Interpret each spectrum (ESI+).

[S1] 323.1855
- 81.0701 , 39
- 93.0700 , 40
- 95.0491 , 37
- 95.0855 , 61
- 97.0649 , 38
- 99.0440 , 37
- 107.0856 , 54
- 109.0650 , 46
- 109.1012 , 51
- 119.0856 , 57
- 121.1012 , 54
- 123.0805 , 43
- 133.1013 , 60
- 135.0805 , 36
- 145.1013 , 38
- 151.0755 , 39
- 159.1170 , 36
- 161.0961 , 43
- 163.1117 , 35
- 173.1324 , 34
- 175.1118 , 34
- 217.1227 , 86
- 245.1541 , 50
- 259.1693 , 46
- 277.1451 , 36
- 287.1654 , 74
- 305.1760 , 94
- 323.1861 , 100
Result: Ion C18H27O5+, likely [M+H]+ of C18H26O5; structure open. Retention time: 7.9 min.
Peak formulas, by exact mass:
323.1861 C18H27O5+ (precursor)
305.1760 C18H25O4+ loss of H2O
287.1654 C18H23O3+ loss of 2 H2O
259.1693 C17H23O2+ loss of CH2O2 + H2O
245.1541 C16H21O2+ loss of C2H6O3
217.1227 C14H17O2+
175.1118 C12H15O+
173.1324 C13H17+
163.1117 C11H15O+
161.0961 C11H13O+
159.1170 C12H15+
151.0755 C9H11O2+
145.1013 C11H13+
135.0805 C9H11O+
133.1013 C10H13+
123.0805 C8H11O+
121.1012 C9H13+
119.0856 C9H11+
109.1012 C8H13+
109.0650 C7H9O+
107.0856 C8H11+
99.0440 C5H7O2+
97.0649 C6H9O+
95.0855 C7H11+
95.0491 C6H7O+
93.0700 C7H9+
81.0701 C6H9+

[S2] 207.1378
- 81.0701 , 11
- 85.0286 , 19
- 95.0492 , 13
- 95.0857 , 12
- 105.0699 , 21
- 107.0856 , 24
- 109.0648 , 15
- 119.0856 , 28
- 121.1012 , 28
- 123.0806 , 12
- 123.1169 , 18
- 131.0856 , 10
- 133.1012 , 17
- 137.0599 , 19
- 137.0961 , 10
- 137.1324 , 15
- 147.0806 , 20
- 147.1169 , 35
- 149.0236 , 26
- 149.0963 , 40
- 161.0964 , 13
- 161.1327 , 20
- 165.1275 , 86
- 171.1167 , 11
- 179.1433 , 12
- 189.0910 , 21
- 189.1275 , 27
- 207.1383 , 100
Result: The ion is C13H19O2+. Retention time: 7.9 min.
Peak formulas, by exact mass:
207.1383 C13H19O2+ (precursor)
189.1275 C13H17O+ loss of H2O
179.1433 C12H19O+ loss of CO
171.1167 C13H15+ loss of 2 H2O
165.1275 C11H17O+ loss of C2H2O
161.1327 C12H17+ loss of CH2O2
161.0964 C11H13O+ loss of C2H6O
149.0963 C10H13O+ loss of C3H6O
147.1169 C11H15+ loss of C2H4O2
147.0806 C10H11O+ loss of C3H8O
137.1324 C10H17+ loss of C3H2O2
137.0961 C9H13O+ loss of C4H6O
137.0599 C8H9O2+ loss of C5H10
133.1012 C10H13+ loss of C3H6O2
131.0856 C10H11+ loss of C3H8O2
123.1169 C9H15+ loss of C4H4O2
123.0806 C8H11O+ loss of C5H8O
121.1012 C9H13+ loss of C4H6O2
119.0856 C9H11+ loss of C4H8O2
109.0648 C7H9O+ loss of C6H10O
107.0856 C8H11+
105.0699 C8H9+
95.0857 C7H11+
95.0492 C6H7O+
85.0286 C4H5O2+
81.0701 C6H9+

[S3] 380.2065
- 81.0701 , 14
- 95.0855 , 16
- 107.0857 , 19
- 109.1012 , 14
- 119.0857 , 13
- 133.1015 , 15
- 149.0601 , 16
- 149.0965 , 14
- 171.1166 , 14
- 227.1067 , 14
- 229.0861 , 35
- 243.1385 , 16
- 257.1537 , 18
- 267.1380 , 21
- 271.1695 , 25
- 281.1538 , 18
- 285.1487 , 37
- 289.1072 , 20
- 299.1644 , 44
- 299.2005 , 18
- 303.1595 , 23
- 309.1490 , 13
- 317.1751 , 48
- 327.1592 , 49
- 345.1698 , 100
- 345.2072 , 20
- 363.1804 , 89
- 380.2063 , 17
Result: Ion C20H30NO6+, likely [M+NH4]+ of C20H26O6; structure open. Retention time: 7.9 min.
Peak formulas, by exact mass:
380.2063 C20H30NO6+ (precursor)
363.1804 C20H27O6+ loss of NH3
345.1698 C20H25O5+ loss of H2O + NH3
327.1592 C20H23O4+ loss of 2 H2O + NH3
317.1751 C19H25O4+ loss of CH5NO2
309.1490 C20H21O3+ loss of H9NO3
303.1595 C18H23O4+ loss of C2H7NO2
299.1644 C19H23O3+ loss of CH7NO3
285.1487 C18H21O3+ loss of C2H9NO3
281.1538 C19H21O2+ loss of CH9NO4
271.1695 C18H23O2+
267.1380 C18H19O2+
257.1537 C17H21O2+
243.1385 C16H19O2+
171.1166 C13H15+
149.0965 C10H13O+
149.0601 C9H9O2+
133.1015 C10H13+
119.0857 C9H11+
109.1012 C8H13+
107.0857 C8H11+
95.0855 C7H11+
81.0701 C6H9+

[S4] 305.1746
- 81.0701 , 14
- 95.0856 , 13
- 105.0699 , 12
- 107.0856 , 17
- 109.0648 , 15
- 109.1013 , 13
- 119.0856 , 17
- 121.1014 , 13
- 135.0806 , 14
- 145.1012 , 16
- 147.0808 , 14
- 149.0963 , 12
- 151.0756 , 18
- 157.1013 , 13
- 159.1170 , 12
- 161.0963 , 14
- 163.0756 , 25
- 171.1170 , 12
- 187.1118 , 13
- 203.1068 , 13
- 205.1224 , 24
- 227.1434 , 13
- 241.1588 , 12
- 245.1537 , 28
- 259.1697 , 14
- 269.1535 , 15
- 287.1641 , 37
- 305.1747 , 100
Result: The ion is C18H25O4+. Retention time: 7.9 min.
Peak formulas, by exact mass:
305.1747 C18H25O4+ (precursor)
287.1641 C18H23O3+ loss of H2O
269.1535 C18H21O2+ loss of 2 H2O
259.1697 C17H23O2+ loss of CH2O2
245.1537 C16H21O2+ loss of C2H4O2
241.1588 C17H21O+ loss of CH2O2 + H2O
227.1434 C16H19O+ loss of C2H6O3
205.1224 C13H17O2+
203.1068 C13H15O2+
187.1118 C13H15O+
171.1170 C13H15+
163.0756 C10H11O2+
161.0963 C11H13O+
159.1170 C12H15+
157.1013 C12H13+
151.0756 C9H11O2+
149.0963 C10H13O+
147.0808 C10H11O+
145.1012 C11H13+
135.0806 C9H11O+
121.1014 C9H13+
119.0856 C9H11+
109.1013 C8H13+
109.0648 C7H9O+
107.0856 C8H11+
105.0699 C8H9+
95.0856 C7H11+
81.0701 C6H9+

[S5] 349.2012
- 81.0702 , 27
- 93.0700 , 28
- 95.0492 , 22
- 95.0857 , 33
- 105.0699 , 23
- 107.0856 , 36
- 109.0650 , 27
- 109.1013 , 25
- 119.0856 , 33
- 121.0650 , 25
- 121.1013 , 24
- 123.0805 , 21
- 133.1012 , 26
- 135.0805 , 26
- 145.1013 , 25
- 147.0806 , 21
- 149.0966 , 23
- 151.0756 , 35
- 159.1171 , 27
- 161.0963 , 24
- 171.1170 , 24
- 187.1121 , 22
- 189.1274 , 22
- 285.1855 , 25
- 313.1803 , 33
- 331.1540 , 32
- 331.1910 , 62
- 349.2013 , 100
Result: Ion C20H29O5+, likely [M+H]+ of C20H28O5; structure open. Retention time: 8.0 min.
Peak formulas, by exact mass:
349.2013 C20H29O5+ (precursor)
331.1910 C20H27O4+ loss of H2O
313.1803 C20H25O3+ loss of 2 H2O
285.1855 C19H25O2+ loss of CH2O2 + H2O
189.1274 C13H17O+
187.1121 C13H15O+
171.1170 C13H15+
161.0963 C11H13O+
159.1171 C12H15+
151.0756 C9H11O2+
149.0966 C10H13O+
147.0806 C10H11O+
145.1013 C11H13+
135.0805 C9H11O+
133.1012 C10H13+
123.0805 C8H11O+
121.1013 C9H13+
121.0650 C8H9O+
119.0856 C9H11+
109.1013 C8H13+
109.0650 C7H9O+
107.0856 C8H11+
105.0699 C8H9+
95.0857 C7H11+
95.0492 C6H7O+
93.0700 C7H9+
81.0702 C6H9+

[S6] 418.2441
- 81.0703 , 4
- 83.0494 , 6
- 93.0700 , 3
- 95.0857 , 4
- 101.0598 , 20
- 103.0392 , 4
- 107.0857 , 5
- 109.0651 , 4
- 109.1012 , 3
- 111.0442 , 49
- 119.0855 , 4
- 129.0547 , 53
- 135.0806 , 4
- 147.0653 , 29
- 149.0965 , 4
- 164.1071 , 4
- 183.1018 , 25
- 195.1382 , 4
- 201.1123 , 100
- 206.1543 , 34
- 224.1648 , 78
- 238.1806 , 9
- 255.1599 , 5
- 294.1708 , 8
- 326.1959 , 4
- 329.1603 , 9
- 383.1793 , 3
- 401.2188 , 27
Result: The ion is C20H36NO8+. Retention time: 8.0 min.
Peak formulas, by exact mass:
329.1603 C16H25O7+ loss of C4H11NO
255.1599 C14H23O4+
238.1806 C14H24NO2+
224.1648 C13H22NO2+
206.1543 C13H20NO+
201.1123 C10H17O4+
183.1018 C10H15O3+
147.0653 C6H11O4+
129.0547 C6H9O3+
119.0855 C9H11+
111.0442 C6H7O2+
107.0857 C8H11+
103.0392 C4H7O3+
101.0598 C5H9O2+
95.0857 C7H11+
83.0494 C5H7O+

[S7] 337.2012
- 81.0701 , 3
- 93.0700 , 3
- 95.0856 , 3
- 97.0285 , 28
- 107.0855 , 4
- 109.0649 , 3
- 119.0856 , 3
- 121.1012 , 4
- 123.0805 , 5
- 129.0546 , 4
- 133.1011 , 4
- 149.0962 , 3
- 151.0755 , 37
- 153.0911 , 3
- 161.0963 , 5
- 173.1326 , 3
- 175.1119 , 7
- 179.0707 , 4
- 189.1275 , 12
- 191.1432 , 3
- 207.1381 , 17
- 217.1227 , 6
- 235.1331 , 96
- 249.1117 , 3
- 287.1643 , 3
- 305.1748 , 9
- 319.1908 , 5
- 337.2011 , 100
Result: Ion C19H29O5+, likely [M+H]+ of C19H28O5; structure open. Retention time: 8.0 min.
Peak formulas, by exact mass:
337.2011 C19H29O5+ (precursor)
319.1908 C19H27O4+ loss of H2O
305.1748 C18H25O4+ loss of CH4O
235.1331 C14H19O3+
217.1227 C14H17O2+
207.1381 C13H19O2+
189.1275 C13H17O+
179.0707 C10H11O3+
175.1119 C12H15O+
161.0963 C11H13O+
151.0755 C9H11O2+
129.0546 C6H9O3+
123.0805 C8H11O+
107.0855 C8H11+
97.0285 C5H5O2+

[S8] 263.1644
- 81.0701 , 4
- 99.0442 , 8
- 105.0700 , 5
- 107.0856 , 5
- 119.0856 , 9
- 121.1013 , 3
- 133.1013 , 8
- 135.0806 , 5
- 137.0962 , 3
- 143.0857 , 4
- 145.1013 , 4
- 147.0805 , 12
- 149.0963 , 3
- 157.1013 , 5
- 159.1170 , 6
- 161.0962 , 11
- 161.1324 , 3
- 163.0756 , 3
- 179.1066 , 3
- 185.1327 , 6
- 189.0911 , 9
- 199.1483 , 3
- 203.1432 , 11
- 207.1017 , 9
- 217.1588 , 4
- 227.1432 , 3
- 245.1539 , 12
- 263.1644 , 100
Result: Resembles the [M+H-H2O]+ spectrum of artemisinin (CC1CCC2C(C)C(=O)OC3OC4(C)CCC1C32OO4, m/z 265.1434); the precursor differs by +CH2 -O. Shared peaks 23, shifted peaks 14. That gives C16H23O3+. The formula is firmer than the structure. Retention time: 8.0 min.
Peak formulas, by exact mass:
263.1644 C16H23O3+ (precursor)
245.1539 C16H21O2+ loss of H2O
227.1432 C16H19O+ loss of 2 H2O
217.1588 C15H21O+ loss of CH2O2
207.1017 C12H15O3+ loss of C4H8
203.1432 C14H19O+ loss of C2H4O2
199.1483 C15H19+ loss of CH2O2 + H2O
189.0911 C12H13O2+ loss of C4H10O
185.1327 C14H17+ loss of C2H6O3
179.1066 C11H15O2+ loss of C5H8O
161.1324 C12H17+
161.0962 C11H13O+
159.1170 C12H15+
157.1013 C12H13+
149.0963 C10H13O+
147.0805 C10H11O+
145.1013 C11H13+
143.0857 C11H11+
135.0806 C9H11O+
133.1013 C10H13+
121.1013 C9H13+
119.0856 C9H11+
107.0856 C8H11+
105.0700 C8H9+
99.0442 C5H7O2+
81.0701 C6H9+

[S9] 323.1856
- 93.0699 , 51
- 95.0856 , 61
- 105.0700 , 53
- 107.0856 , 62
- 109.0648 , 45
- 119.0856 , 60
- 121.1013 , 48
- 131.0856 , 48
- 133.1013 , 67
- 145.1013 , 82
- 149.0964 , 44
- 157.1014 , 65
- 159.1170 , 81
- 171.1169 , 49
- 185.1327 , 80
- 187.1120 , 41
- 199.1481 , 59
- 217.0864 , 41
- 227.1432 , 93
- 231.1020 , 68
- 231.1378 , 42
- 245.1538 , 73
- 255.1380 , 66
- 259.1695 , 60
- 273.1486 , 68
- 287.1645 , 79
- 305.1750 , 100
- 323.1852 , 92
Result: Ion C18H27O5+, likely [M+H]+ of C18H26O5; structure open. Retention time: 8.0 min.
Peak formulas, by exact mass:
323.1852 C18H27O5+ (precursor)
305.1750 C18H25O4+ loss of H2O
287.1645 C18H23O3+ loss of 2 H2O
273.1486 C17H21O3+ loss of CH6O2
259.1695 C17H23O2+ loss of CH2O2 + H2O
255.1380 C17H19O2+ loss of CH8O3
245.1538 C16H21O2+ loss of C2H6O3
231.1378 C15H19O2+ loss of C3H8O3
227.1432 C16H19O+ loss of C2H8O4
199.1481 C15H19+
187.1120 C13H15O+
185.1327 C14H17+
171.1169 C13H15+
159.1170 C12H15+
157.1014 C12H13+
149.0964 C10H13O+
145.1013 C11H13+
133.1013 C10H13+
131.0856 C10H11+
121.1013 C9H13+
119.0856 C9H11+
109.0648 C7H9O+
107.0856 C8H11+
105.0700 C8H9+
95.0856 C7H11+
93.0699 C7H9+

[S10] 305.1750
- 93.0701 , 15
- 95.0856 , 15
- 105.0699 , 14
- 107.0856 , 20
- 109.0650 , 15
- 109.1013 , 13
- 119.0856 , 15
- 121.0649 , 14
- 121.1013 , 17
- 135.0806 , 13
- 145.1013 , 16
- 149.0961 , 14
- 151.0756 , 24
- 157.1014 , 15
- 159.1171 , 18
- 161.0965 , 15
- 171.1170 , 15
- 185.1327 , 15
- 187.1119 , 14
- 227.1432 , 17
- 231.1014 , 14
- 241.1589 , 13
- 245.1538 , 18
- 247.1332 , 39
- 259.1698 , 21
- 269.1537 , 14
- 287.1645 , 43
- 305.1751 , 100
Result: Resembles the [M+H]+ spectrum of parthenolide (C=C1C(=O)OC2C1CCC(C)=CCCC1(C)OC21, m/z 249.1485); the precursor differs by +C3H4O. 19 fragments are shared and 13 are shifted. Ion C18H25O4+, neutral C18H24O4. The scaffold is a hypothesis. Possibly an in-source product of S9. Retention time: 8.0 min.
Peak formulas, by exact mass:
305.1751 C18H25O4+ (precursor)
287.1645 C18H23O3+ loss of H2O
269.1537 C18H21O2+ loss of 2 H2O
259.1698 C17H23O2+ loss of CH2O2
247.1332 C15H19O3+ loss of C3H6O
245.1538 C16H21O2+ loss of C2H4O2
241.1589 C17H21O+ loss of CH2O2 + H2O
231.1014 C14H15O3+ loss of C4H10O
227.1432 C16H19O+ loss of C2H6O3
187.1119 C13H15O+
185.1327 C14H17+
171.1170 C13H15+
161.0965 C11H13O+
159.1171 C12H15+
157.1014 C12H13+
151.0756 C9H11O2+
149.0961 C10H13O+
145.1013 C11H13+
135.0806 C9H11O+
121.1013 C9H13+
121.0649 C8H9O+
119.0856 C9H11+
109.1013 C8H13+
109.0650 C7H9O+
107.0856 C8H11+
105.0699 C8H9+
95.0856 C7H11+
93.0701 C7H9+

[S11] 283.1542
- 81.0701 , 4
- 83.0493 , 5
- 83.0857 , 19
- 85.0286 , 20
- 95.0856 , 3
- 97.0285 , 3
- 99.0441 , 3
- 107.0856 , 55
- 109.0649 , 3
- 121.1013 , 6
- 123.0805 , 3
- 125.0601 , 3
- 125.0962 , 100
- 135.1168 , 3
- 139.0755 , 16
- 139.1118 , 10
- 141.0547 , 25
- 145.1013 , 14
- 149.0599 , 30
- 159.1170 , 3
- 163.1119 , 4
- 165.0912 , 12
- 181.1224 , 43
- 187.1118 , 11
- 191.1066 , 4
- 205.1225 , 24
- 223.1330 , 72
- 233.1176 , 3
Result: The ion is C15H23O5+. Retention time: 8.0 min.
Peak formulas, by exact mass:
223.1330 C13H19O3+ loss of C2H4O2
205.1225 C13H17O2+ loss of C2H6O3
187.1118 C13H15O+ loss of C2H8O4
181.1224 C11H17O2+
165.0912 C10H13O2+
163.1119 C11H15O+
149.0599 C9H9O2+
145.1013 C11H13+
141.0547 C7H9O3+
139.1118 C9H15O+
139.0755 C8H11O2+
125.0962 C8H13O+
121.1013 C9H13+
107.0856 C8H11+
85.0286 C4H5O2+
83.0857 C6H11+
83.0493 C5H7O+
81.0701 C6H9+

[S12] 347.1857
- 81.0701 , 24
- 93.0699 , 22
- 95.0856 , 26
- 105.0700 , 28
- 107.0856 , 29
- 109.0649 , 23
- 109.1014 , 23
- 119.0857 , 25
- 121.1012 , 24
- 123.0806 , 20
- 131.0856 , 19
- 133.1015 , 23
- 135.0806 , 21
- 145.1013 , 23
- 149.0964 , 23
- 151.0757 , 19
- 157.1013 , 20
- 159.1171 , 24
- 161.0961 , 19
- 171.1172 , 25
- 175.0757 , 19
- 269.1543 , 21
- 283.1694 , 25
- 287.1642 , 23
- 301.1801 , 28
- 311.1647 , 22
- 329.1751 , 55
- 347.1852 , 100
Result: The ion is C20H27O5+. Retention time: 8.1 min.
Peak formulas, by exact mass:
347.1852 C20H27O5+ (precursor)
329.1751 C20H25O4+ loss of H2O
311.1647 C20H23O3+ loss of 2 H2O
301.1801 C19H25O3+ loss of CH2O2
287.1642 C18H23O3+ loss of C2H4O2
283.1694 C19H23O2+ loss of CH2O2 + H2O
269.1543 C18H21O2+ loss of C2H6O3
175.0757 C11H11O2+
171.1172 C13H15+
161.0961 C11H13O+
159.1171 C12H15+
157.1013 C12H13+
151.0757 C9H11O2+
149.0964 C10H13O+
145.1013 C11H13+
135.0806 C9H11O+
133.1015 C10H13+
131.0856 C10H11+
123.0806 C8H11O+
121.1012 C9H13+
119.0857 C9H11+
109.1014 C8H13+
109.0649 C7H9O+
107.0856 C8H11+
105.0700 C8H9+
95.0856 C7H11+
93.0699 C7H9+
81.0701 C6H9+

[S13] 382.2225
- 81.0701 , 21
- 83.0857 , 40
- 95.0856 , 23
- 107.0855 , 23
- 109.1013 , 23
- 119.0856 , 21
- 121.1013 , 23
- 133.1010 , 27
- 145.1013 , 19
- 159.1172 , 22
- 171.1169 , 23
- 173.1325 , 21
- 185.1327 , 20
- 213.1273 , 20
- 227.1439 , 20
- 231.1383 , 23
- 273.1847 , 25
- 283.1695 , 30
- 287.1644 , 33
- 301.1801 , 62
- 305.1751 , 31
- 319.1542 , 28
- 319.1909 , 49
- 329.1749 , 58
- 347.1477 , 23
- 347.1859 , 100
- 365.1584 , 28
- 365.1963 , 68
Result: Ion C20H32NO6+, likely [M+NH4]+ of C20H28O6; structure open. Retention time: 8.1 min.
Peak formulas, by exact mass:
365.1963 C20H29O6+ loss of NH3
347.1859 C20H27O5+ loss of H2O + NH3
329.1749 C20H25O4+ loss of 2 H2O + NH3
319.1909 C19H27O4+ loss of CH5NO2
319.1542 C18H23O5+ loss of C2H9NO
305.1751 C18H25O4+ loss of C2H7NO2
301.1801 C19H25O3+ loss of CH7NO3
287.1644 C18H23O3+ loss of C2H9NO3
283.1695 C19H23O2+ loss of CH9NO4
273.1847 C18H25O2+
231.1383 C15H19O2+
185.1327 C14H17+
173.1325 C13H17+
171.1169 C13H15+
159.1172 C12H15+
145.1013 C11H13+
133.1010 C10H13+
121.1013 C9H13+
119.0856 C9H11+
109.1013 C8H13+
107.0855 C8H11+
95.0856 C7H11+
83.0857 C6H11+
81.0701 C6H9+

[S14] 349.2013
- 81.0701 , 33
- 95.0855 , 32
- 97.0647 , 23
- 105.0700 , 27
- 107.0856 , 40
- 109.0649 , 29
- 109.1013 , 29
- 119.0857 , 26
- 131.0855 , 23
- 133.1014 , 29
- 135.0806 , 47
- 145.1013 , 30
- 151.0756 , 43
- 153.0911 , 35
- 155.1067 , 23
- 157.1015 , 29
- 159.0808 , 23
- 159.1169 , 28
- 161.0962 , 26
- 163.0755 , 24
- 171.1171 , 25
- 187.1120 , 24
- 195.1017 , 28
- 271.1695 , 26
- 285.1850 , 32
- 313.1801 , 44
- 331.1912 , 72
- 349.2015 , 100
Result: The ion is C20H29O5+. Retention time: 8.1 min.
Peak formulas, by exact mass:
349.2015 C20H29O5+ (precursor)
331.1912 C20H27O4+ loss of H2O
313.1801 C20H25O3+ loss of 2 H2O
285.1850 C19H25O2+ loss of CH2O2 + H2O
271.1695 C18H23O2+ loss of C2H6O3
195.1017 C11H15O3+
187.1120 C13H15O+
171.1171 C13H15+
163.0755 C10H11O2+
161.0962 C11H13O+
159.1169 C12H15+
159.0808 C11H11O+
157.1015 C12H13+
155.1067 C9H15O2+
153.0911 C9H13O2+
151.0756 C9H11O2+
145.1013 C11H13+
135.0806 C9H11O+
133.1014 C10H13+
131.0855 C10H11+
119.0857 C9H11+
109.1013 C8H13+
109.0649 C7H9O+
107.0856 C8H11+
105.0700 C8H9+
97.0647 C6H9O+
95.0855 C7H11+
81.0701 C6H9+

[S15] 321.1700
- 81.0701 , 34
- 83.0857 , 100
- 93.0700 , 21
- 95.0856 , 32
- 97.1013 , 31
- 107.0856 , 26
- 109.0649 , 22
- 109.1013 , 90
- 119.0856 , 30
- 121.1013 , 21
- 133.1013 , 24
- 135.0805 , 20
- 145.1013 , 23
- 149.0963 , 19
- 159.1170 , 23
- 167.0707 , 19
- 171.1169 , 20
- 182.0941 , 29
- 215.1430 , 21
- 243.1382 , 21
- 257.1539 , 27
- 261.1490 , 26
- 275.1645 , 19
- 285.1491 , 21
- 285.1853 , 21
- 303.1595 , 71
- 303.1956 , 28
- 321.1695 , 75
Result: The ion is C18H25O5+. Retention time: 8.1 min.
Peak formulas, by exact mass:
321.1695 C18H25O5+ (precursor)
303.1595 C18H23O4+ loss of H2O
285.1491 C18H21O3+ loss of 2 H2O
275.1645 C17H23O3+ loss of CH2O2
261.1490 C16H21O3+ loss of C2H4O2
257.1539 C17H21O2+ loss of CH2O2 + H2O
243.1382 C16H19O2+ loss of C2H6O3
215.1430 C15H19O+
182.0941 C10H14O3+•
171.1169 C13H15+
167.0707 C9H11O3+
159.1170 C12H15+
149.0963 C10H13O+
145.1013 C11H13+
135.0805 C9H11O+
133.1013 C10H13+
121.1013 C9H13+
119.0856 C9H11+
109.1013 C8H13+
109.0649 C7H9O+
107.0856 C8H11+
97.1013 C7H13+
95.0856 C7H11+
93.0700 C7H9+
83.0857 C6H11+
81.0701 C6H9+

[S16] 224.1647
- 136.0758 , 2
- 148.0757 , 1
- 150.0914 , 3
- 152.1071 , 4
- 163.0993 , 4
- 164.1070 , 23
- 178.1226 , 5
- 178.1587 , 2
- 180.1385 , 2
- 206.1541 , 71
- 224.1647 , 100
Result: Ion C13H22NO2+, likely [M+H]+ of C13H21NO2; structure open. Retention time: 8.1 min.
Peak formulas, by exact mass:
224.1647 C13H22NO2+ (precursor)
206.1541 C13H20NO+ loss of H2O
178.1226 C11H16NO+ loss of C2H6O
164.1070 C10H14NO+ loss of C3H8O
152.1071 C9H14NO+ loss of C4H8O
150.0914 C9H12NO+ loss of C4H10O

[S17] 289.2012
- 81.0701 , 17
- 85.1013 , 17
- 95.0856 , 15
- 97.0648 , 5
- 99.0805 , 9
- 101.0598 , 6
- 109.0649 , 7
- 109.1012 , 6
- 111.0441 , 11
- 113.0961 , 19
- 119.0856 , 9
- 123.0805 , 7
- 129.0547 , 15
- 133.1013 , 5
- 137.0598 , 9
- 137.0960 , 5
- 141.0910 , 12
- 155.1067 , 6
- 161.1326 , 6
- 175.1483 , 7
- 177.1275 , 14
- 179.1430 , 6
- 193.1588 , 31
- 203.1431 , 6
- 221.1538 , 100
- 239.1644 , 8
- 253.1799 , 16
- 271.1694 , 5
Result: Ion C15H29O5+, likely [M+H]+ of C15H28O5; structure open. Retention time: 8.1 min.
Peak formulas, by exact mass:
253.1799 C15H25O3+ loss of 2 H2O
239.1644 C14H23O3+ loss of CH6O2
221.1538 C14H21O2+ loss of CH8O3
203.1431 C14H19O+ loss of CH10O4
193.1588 C13H21O+ loss of C2H8O4
179.1430 C12H19O+
177.1275 C12H17O+
175.1483 C13H19+
161.1326 C12H17+
155.1067 C9H15O2+
141.0910 C8H13O2+
137.0960 C9H13O+
137.0598 C8H9O2+
133.1013 C10H13+
129.0547 C6H9O3+
123.0805 C8H11O+
119.0856 C9H11+
113.0961 C7H13O+
111.0441 C6H7O2+
109.1012 C8H13+
109.0649 C7H9O+
101.0598 C5H9O2+
99.0805 C6H11O+
97.0648 C6H9O+
95.0856 C7H11+
85.1013 C6H13+
81.0701 C6H9+

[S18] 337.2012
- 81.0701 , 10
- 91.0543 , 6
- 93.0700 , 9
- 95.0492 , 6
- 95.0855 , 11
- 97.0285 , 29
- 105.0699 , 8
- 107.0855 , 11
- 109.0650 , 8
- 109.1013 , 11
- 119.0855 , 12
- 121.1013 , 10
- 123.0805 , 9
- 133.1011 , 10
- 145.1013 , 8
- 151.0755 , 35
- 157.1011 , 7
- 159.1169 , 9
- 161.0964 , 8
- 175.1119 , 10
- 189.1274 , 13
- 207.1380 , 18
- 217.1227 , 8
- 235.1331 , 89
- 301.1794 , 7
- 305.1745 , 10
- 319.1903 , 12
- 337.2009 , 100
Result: The ion is C19H29O5+. Retention time: 8.1 min.
Peak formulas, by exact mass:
337.2009 C19H29O5+ (precursor)
319.1903 C19H27O4+ loss of H2O
305.1745 C18H25O4+ loss of CH4O
301.1794 C19H25O3+ loss of 2 H2O
235.1331 C14H19O3+
217.1227 C14H17O2+
207.1380 C13H19O2+
189.1274 C13H17O+
175.1119 C12H15O+
161.0964 C11H13O+
159.1169 C12H15+
157.1011 C12H13+
151.0755 C9H11O2+
145.1013 C11H13+
133.1011 C10H13+
123.0805 C8H11O+
121.1013 C9H13+
119.0855 C9H11+
109.1013 C8H13+
109.0650 C7H9O+
107.0855 C8H11+
105.0699 C8H9+
97.0285 C5H5O2+
95.0855 C7H11+
95.0492 C6H7O+
93.0700 C7H9+
91.0543 C7H7+
81.0701 C6H9+

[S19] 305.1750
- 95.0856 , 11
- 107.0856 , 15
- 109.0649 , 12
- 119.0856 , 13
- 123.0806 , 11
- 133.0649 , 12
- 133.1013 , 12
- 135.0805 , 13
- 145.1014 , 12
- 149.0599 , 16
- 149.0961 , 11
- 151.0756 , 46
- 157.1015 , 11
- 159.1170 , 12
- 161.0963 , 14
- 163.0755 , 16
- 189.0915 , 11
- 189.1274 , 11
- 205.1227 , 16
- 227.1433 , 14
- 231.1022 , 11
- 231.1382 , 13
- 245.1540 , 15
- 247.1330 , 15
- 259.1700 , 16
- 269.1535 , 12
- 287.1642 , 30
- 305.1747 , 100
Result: The ion is C18H25O4+. Retention time: 8.1 min.
Peak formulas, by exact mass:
305.1747 C18H25O4+ (precursor)
287.1642 C18H23O3+ loss of H2O
269.1535 C18H21O2+ loss of 2 H2O
259.1700 C17H23O2+ loss of CH2O2
247.1330 C15H19O3+ loss of C3H6O
245.1540 C16H21O2+ loss of C2H4O2
231.1382 C15H19O2+ loss of C3H6O2
231.1022 C14H15O3+ loss of C4H10O
227.1433 C16H19O+ loss of C2H6O3
205.1227 C13H17O2+
189.1274 C13H17O+
189.0915 C12H13O2+
163.0755 C10H11O2+
161.0963 C11H13O+
159.1170 C12H15+
157.1015 C12H13+
151.0756 C9H11O2+
149.0961 C10H13O+
149.0599 C9H9O2+
145.1014 C11H13+
135.0805 C9H11O+
133.1013 C10H13+
133.0649 C9H9O+
123.0806 C8H11O+
119.0856 C9H11+
109.0649 C7H9O+
107.0856 C8H11+
95.0856 C7H11+

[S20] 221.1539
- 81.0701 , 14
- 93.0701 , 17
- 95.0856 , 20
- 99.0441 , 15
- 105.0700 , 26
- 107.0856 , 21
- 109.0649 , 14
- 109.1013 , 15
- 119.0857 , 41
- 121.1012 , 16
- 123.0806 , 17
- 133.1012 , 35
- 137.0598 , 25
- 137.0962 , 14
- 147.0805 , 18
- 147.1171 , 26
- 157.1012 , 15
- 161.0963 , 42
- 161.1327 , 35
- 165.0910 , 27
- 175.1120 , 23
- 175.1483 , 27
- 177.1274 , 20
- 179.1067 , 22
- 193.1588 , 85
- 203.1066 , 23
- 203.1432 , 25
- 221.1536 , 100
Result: The ion is C14H21O2+. Co-elutes with S17, which gives this ion as a fragment: possibly formed in the source. Retention time: 8.1 min.
Peak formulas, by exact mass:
221.1536 C14H21O2+ (precursor)
203.1432 C14H19O+ loss of H2O
193.1588 C13H21O+ loss of CO
179.1067 C11H15O2+ loss of C3H6
177.1274 C12H17O+ loss of C2H4O
175.1483 C13H19+ loss of CH2O2
175.1120 C12H15O+ loss of C2H6O
165.0910 C10H13O2+ loss of C4H8
161.1327 C12H17+ loss of C2H4O2
161.0963 C11H13O+ loss of C3H8O
157.1012 C12H13+ loss of C2H8O2
147.1171 C11H15+ loss of C3H6O2
147.0805 C10H11O+ loss of C4H10O
137.0962 C9H13O+ loss of C5H8O
137.0598 C8H9O2+ loss of C6H12
133.1012 C10H13+ loss of C4H8O2
123.0806 C8H11O+ loss of C6H10O
121.1012 C9H13+
119.0857 C9H11+
109.1013 C8H13+
109.0649 C7H9O+
107.0856 C8H11+
105.0700 C8H9+
99.0441 C5H7O2+
95.0856 C7H11+
93.0701 C7H9+
81.0701 C6H9+

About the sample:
Source given for the study: environmental samples
Instrument: Q Exactive
Study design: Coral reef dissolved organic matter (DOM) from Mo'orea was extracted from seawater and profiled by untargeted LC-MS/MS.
Material: seawater DOM (PPL extract)
Method: Q Exactive LC-MS/MS, PPL extract
Setting: coral reef, Mo'orea
Project: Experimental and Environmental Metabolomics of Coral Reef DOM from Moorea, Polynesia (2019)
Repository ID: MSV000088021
